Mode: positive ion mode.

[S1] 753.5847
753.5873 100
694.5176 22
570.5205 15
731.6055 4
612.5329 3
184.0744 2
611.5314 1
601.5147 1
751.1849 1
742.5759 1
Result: Lipid SM 36:1;O2 (C41H83N2O6P, [M+Na]+); chains and positions are not fixed. Confidence 0.94. Observed at 6.7 min.

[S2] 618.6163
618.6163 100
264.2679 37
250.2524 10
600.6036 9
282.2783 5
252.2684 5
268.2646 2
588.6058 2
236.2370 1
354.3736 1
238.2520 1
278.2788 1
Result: Cer 18:1;O2/23:0, C41H81NO3, [M+H-H2O]+; ceramide by its class-specific fragments. Observed at 8.8 min.

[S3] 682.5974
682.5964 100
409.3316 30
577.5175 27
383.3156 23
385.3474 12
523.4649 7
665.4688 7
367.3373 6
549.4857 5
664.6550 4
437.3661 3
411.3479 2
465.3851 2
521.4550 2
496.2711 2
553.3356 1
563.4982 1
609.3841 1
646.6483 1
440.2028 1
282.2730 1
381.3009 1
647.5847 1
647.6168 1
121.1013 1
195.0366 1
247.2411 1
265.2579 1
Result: Composition C41H80NO6+; not identified further. Confidence 0.99. Observed at 9.0 min.

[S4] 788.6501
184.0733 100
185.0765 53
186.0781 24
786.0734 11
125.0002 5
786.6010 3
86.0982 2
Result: Peaks explained: 184.0733 C5H15NO4P+, 125.0002 C2H6O4P+. [M+H]+ of PC O-37:1, C45H90NO7P (rule-based lipid annotation). Observed at 7.0 min.

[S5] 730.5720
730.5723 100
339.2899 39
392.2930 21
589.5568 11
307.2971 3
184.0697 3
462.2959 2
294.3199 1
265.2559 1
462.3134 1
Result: Peaks explained: 589.5568 C39H73O3+, 392.2930 C20H43NO4P+, 339.2899 C21H39O3+. Composition C41H81NO7P+; not identified further. Confidence 1.00. Observed at 7.9 min.

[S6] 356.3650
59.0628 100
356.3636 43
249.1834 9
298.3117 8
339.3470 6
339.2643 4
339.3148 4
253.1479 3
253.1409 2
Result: Unknown. Observed at 3.8 min.

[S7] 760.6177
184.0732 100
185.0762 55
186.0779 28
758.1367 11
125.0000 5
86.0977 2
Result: Fragment formulas: 184.0732 C5H15NO4P+, 125.0000 C2H6O4P+. ether phosphatidylcholine; PC O-35:1; C43H86NO7P; [M+H]+. Observed at 6.4 min.

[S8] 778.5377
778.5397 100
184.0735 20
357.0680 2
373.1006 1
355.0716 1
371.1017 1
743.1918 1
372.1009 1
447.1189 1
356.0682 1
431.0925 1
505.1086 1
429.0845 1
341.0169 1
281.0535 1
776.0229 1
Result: Fragments are those of a phosphatidylcholine. Mass fits PC 36:6, C44H76NO8P, as [M+H]+. Observed at 5.6 min.

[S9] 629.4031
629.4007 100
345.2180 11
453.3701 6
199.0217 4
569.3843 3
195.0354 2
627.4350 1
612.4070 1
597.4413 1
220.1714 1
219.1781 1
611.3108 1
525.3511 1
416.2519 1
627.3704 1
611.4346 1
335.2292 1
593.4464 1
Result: Ion C35H58NaO8+, likely [M+Na]+ of C35H58O8; structure open. This ion alone may not settle the call. Confidence 0.93. Observed at 3.2 min.

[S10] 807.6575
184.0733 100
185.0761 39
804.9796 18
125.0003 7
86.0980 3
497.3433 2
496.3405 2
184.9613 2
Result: Peaks explained: 184.0733 C5H15NO4P+, 125.0003 C2H6O4P+. Lipid PC 36:0 (C44H88NO8P, [M+NH4]+); chains and positions are not fixed. Confidence 0.91. Observed at 6.2 min.

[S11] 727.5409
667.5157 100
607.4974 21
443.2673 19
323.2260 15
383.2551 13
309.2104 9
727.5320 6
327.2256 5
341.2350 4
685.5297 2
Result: Not annotated. Observed at 3.3 min.

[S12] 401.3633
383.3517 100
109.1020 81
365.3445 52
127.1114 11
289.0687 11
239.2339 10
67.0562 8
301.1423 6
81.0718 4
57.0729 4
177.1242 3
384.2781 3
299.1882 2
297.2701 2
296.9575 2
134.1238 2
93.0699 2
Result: Ion C24H49O4+, likely [M+H]+ of C24H48O4; structure open. Confidence 0.98. Observed at 3.7 min.

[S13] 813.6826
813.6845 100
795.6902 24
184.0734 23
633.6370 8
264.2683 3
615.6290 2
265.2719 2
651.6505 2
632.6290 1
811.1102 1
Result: Level 3: SM 42:2;O2 | C47H93N2O6P | [M+H]+. Observed at 8.4 min.

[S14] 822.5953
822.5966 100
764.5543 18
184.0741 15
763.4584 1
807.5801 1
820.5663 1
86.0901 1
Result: Precursor ion composition C47H85NO8P+; no structure assigned. Observed at 6.3 min.

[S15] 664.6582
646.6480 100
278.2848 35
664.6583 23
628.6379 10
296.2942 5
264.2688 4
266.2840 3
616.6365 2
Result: Composition C43H86NO3+; not identified further. Likely class: Sphingolipids. Confidence 1.00. Observed at 9.1 min.

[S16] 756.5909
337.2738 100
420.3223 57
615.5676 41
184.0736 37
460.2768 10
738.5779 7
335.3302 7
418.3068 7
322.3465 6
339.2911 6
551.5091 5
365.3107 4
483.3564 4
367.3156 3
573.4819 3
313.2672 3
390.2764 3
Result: Composition C43H83NO7P+; not identified further. Confidence 1.00. Observed at 8.0 min.

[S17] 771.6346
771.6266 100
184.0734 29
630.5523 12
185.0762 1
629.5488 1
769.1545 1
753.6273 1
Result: SM 39:2;O2, C44H87N2O6P, [M+H]+; sphingomyelin by its class-specific fragments. Observed at 7.2 min.

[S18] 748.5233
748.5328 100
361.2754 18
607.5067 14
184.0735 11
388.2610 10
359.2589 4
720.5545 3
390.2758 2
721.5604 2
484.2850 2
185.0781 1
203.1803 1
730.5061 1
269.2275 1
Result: Composition C43H75NO7P+; not identified further. Confidence 1.00. Observed at 6.4 min.

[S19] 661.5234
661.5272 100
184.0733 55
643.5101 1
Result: Ion C36H74N2O6P+, likely [M+H]+ of C36H73N2O6P; structure open. Confidence 0.99. Observed at 4.8 min.

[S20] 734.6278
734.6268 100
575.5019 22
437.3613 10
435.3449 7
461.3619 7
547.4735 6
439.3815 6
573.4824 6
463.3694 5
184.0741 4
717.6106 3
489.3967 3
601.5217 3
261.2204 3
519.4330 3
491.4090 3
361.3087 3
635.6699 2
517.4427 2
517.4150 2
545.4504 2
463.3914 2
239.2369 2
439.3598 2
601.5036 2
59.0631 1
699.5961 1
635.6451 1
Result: Composition C45H84NO6+; not identified further. Likely class: Glycerolipids. Confidence 0.98. Observed at 9.1 min.

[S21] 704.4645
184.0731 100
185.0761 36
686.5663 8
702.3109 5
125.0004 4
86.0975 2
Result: Peaks explained: 184.0731 C5H15NO4P+, 125.0004 C2H6O4P+. Lipid: PC O-32:8 (C40H66NO7P, [M+H]+). Observed at 6.0 min.

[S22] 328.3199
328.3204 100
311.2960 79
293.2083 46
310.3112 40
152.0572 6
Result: Fragments: 311.2960 C20H39O2+, 310.3112 C20H40NO+. Composition C20H42NO2+; not identified further. Confidence 1.00. Observed at 3.4 min.

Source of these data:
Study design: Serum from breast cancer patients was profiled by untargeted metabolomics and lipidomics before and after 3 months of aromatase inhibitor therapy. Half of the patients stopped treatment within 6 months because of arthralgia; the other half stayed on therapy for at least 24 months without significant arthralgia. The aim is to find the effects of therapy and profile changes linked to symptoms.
Run type: pooled QC
Method: positive mode
Data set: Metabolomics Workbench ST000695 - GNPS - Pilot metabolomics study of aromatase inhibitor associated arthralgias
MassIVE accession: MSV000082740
